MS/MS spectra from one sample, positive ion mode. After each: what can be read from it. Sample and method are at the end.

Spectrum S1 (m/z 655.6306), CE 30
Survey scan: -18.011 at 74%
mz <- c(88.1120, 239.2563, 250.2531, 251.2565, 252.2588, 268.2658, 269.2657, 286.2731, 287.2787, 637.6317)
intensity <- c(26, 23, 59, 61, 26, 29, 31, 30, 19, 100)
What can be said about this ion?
Unassigned. Elutes at 1099 s.

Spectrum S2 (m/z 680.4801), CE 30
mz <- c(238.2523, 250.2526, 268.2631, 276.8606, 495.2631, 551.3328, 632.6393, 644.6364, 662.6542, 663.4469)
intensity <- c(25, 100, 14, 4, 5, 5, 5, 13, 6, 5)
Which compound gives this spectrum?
Ion formula C42H67NO4P+; adduct and structure open. Another ion of the same compound would help confirm this. Estimated probability 0.96. Elutes at 1137 s.
Assigned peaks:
  268.2631: C17H34NO+
  250.2526: C17H32N+
  238.2523: C16H32N+

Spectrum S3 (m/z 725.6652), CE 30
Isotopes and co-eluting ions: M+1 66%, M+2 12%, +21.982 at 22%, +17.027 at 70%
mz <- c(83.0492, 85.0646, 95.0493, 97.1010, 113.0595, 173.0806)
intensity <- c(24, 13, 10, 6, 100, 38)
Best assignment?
Best formula C45H88O6 as [M+H]+; not identified further. Elutes at 1099 s.
Assigned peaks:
  173.0806: C8H13O4+
  113.0595: C6H9O2+
  97.1010: C7H13+
  95.0493: C6H7O+
  85.0646: C5H9O+
  83.0492: C5H7O+

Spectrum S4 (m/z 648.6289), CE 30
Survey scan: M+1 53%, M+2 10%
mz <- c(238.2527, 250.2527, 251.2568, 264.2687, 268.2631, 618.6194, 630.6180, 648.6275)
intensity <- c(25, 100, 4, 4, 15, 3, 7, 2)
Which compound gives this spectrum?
C42H82NO3+; most likely C42H81NO3 as [M+H]+. No structure assigned. Class: Sphingolipids. Estimated probability 0.99. Elutes at 1123 s.
Assigned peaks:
  648.6275: C42H82NO3+ (precursor)
  630.6180: C42H80NO2+ (loss of H2O)
  268.2631: C17H34NO+
  250.2527: C17H32N+
  238.2527: C16H32N+

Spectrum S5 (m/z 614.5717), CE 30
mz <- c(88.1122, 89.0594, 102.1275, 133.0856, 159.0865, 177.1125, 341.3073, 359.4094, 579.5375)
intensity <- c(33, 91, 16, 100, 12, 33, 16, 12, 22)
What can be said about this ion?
Ion formula C37H76NO5+; adduct and structure open. Class: Glycerolipids. Estimated probability 0.98. Elutes at 1096 s.

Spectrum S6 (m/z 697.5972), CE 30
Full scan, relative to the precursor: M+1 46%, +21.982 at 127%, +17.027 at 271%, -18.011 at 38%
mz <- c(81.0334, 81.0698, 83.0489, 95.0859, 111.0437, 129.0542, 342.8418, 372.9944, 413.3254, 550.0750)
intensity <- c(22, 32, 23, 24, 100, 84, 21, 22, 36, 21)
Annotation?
C42H81O7+; most likely C42H80O7 as [M+H]+. No structure assigned. Estimated probability 0.91. Elutes at 1103 s.
Assigned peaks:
  413.3254: C24H45O5+
  129.0542: C6H9O3+
  111.0437: C6H7O2+
  95.0859: C7H11+
  83.0489: C5H7O+
  81.0698: C6H9+
  81.0334: C5H5O+
Structure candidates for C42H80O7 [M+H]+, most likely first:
  11% CCCCCCCCCCCCCCCCCC(=O)OC(CO)C1OCC(O)C1OC(=O)CCCCCCCCCCCCCCCCC
  10% CC(C)CCCCCCCCCCCCCCC(=O)OCC(OC(=O)CCCCCCCCCCCCCCC(C)C)C1OCC(O)C1O
  9% CCCCCCCCCCCCCCCCCC(=O)OCC(OC(=O)CCCCCCCCCCCCCCCCC)C1OCC(O)C1O
  5% CCCCCCCCCCCCCCCCCC(=O)OCC1OCC(O)C(OC(=O)CCCCCCCCCCCCCCCCC)C1O
  65% something else

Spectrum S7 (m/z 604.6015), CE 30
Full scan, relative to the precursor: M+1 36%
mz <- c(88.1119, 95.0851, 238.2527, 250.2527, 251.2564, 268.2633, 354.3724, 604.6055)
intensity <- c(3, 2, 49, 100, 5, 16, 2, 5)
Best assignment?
Ion formula C40H78NO2+; adduct and structure open. Estimated probability 1.00. Elutes at 1097 s.
Assigned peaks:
  604.6055: C40H78NO2+ (precursor)
  268.2633: C17H34NO+
  250.2527: C17H32N+
  238.2527: C16H32N+

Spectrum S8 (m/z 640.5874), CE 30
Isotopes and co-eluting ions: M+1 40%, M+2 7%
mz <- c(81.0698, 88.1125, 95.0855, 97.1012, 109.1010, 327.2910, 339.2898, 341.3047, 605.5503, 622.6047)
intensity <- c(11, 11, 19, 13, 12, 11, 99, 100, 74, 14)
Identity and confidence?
Ion formula C39H78NO5+; adduct and structure open. Class: Glycerolipids. Estimated probability 1.00. Elutes at 1089 s.
Assigned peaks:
  605.5503: C39H73O4+ (loss of H2O + NH3)
  341.3047: C21H41O3+
  339.2898: C21H39O3+
  327.2910: C23H37N+•
  109.1010: C8H13+
  97.1012: C7H13+
  95.0855: C7H11+
  81.0698: C6H9+

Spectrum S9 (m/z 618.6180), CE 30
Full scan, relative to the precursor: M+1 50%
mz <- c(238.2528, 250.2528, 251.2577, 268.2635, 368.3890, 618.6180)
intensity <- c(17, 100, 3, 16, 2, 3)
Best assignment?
Ion formula C41H80NO2+; adduct and structure open. Estimated probability 1.00. Elutes at 1124 s.
Assigned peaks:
  618.6180: C41H80NO2+ (precursor)
  268.2635: C17H34NO+
  250.2528: C17H32N+
  238.2528: C16H32N+

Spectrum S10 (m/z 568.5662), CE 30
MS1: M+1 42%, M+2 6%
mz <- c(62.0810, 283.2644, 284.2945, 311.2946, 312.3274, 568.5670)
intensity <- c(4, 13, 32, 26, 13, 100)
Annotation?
Ion formula C36H74NO3+; adduct and structure open. Class: Fatty Acyls. Estimated probability 0.99. Elutes at 1088 s.
Assigned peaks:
  568.5670: C36H74NO3+ (precursor)
  311.2946: C20H39O2+
  284.2945: C18H38NO+

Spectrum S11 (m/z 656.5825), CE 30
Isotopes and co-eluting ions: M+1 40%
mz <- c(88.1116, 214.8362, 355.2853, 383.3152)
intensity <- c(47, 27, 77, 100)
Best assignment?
Ion formula C39H78NO6+; adduct and structure open. Class: Glycerolipids. Estimated probability 0.99. Elutes at 1133 s.
Assigned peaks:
  383.3152: C23H43O4+
  355.2853: C24H37NO+•

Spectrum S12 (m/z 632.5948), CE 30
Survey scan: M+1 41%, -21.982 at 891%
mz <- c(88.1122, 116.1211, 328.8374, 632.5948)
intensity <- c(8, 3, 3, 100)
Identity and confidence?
[M+Na]+ of Cer 39:0;O2, C39H79NO3. Another ion of the same compound would help confirm this. Estimated probability 0.92. Elutes at 1090 s.
Assigned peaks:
  632.5948: C39H79NNaO3+ (precursor)
  88.1122: C5H14N+

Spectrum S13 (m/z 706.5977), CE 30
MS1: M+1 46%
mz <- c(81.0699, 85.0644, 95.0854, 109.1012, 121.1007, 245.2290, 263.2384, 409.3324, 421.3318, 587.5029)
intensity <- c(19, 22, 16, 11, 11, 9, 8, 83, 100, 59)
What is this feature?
Tentative composition C43H80NO6+. Elutes at 1086 s.
Assigned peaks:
  587.5029: C38H67O4+
  421.3318: C26H45O4+
  121.1007: C9H13+
  109.1012: C8H13+
  95.0854: C7H11+
  85.0644: C5H9O+
  81.0699: C6H9+

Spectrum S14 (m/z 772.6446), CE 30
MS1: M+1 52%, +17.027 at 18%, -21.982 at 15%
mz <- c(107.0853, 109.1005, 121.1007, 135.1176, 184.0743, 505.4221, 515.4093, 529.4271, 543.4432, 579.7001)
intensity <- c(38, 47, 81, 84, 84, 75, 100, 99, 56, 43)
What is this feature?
Precursor ion composition C48H86NO6+; no structure assigned. Elutes at 1135 s.
Assigned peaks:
  515.4093: C33H55O4+
  121.1007: C9H13+
  109.1005: C8H13+
  107.0853: C8H11+

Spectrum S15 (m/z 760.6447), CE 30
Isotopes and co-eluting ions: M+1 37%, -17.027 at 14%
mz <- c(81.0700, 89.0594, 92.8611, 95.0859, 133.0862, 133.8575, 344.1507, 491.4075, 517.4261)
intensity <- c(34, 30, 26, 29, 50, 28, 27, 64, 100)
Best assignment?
triacylglycerol; TG 44:4; C47H82O6; [M+NH4]+. Elutes at 1137 s.
Assigned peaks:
  491.4075: C31H55O4+
  95.0859: C7H11+
  81.0700: C6H9+

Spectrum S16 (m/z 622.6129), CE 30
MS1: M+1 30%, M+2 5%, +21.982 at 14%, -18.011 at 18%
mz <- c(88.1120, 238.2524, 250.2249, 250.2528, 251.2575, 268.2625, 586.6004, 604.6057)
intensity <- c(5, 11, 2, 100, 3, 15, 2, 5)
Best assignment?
Ion formula C40H80NO3+; adduct and structure open. Estimated probability 1.00. Elutes at 1095 s.
Assigned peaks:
  268.2625: C17H34NO+
  250.2528: C17H32N+
  238.2524: C16H32N+
  88.1120: C5H14N+

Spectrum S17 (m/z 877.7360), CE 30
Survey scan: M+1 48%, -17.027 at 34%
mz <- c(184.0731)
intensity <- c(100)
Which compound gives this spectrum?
Ion formula C49H102N2O8P+; adduct and structure open. Estimated probability 0.97. Elutes at 1085 s.
Assigned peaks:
  184.0731: C5H15NO4P+

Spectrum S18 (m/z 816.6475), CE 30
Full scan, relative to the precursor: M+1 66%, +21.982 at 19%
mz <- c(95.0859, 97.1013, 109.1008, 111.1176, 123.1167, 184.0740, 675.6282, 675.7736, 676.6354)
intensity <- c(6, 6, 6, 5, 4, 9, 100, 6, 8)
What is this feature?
Ion formula C46H91NO8P+; adduct and structure open. Class: Glycerophospholipids. Estimated probability 0.99. Elutes at 1126 s.
Assigned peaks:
  676.6354: C40H87NO4P+
  675.6282: C44H83O4+
  184.0740: C5H15NO4P+
  123.1167: C9H15+
  111.1176: C8H15+
  109.1008: C8H13+
  97.1013: C7H13+
  95.0859: C7H11+

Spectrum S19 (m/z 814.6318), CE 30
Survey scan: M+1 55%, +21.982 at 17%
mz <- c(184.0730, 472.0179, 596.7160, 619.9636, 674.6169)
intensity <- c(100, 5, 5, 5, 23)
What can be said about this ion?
Level 3: PC 38:2 | C46H88NO8P | [M+H]+. Elutes at 1080 s.
Assigned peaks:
  184.0730: C5H15NO4P+

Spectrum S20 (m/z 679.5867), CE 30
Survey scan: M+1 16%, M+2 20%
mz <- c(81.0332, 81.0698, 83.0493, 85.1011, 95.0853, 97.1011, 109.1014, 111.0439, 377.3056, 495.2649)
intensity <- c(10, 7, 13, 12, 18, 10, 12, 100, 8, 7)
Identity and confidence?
Tentative composition C42H79O6+. Estimated probability 0.88. Elutes at 1099 s.
Assigned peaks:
  111.0439: C6H7O2+
  109.1014: C8H13+
  97.1011: C7H13+
  95.0853: C7H11+
  85.1011: C6H13+
  83.0493: C5H7O+
  81.0698: C6H9+
  81.0332: C5H5O+
Structure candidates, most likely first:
  18% CCCCCCCCCCCCCCCCCC(=O)OC1COC2C(OC(=O)CCCCCCCCCCCCCCCCC)COC12 as [M+H]+
  7% CCCCCCCCCCCCCCCCCC(=O)OCC1OCC(O)C(OC(=O)CCCCCCCCCCCCCCCCC)C1O as [M+H-H2O]+
  5% CCCCCCCCCCCCCCCCCC(=O)OC(CO)C1OCC(O)C1OC(=O)CCCCCCCCCCCCCCCCC as [M+H-H2O]+
  4% CC(C)CCCCCCCCCCCCCCC(=O)OC(CO)C1OCC(O)C1OC(=O)CCCCCCCCCCCCCCC(C)C as [M+H-H2O]+
  66% something else

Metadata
Organism: Caenorhabditis elegans
Acquired on: Thermo Orbitrap ID-X Tribrid
Sample: material: whole worms (day 1 adults); medium: NGM plates with OP50, 51 mM NaCl; genotype: osm-8(dr170) mutant; time: day 1 adult; method: positive mode lipidomics, C18; sample source: C.Elegans tissue
Title: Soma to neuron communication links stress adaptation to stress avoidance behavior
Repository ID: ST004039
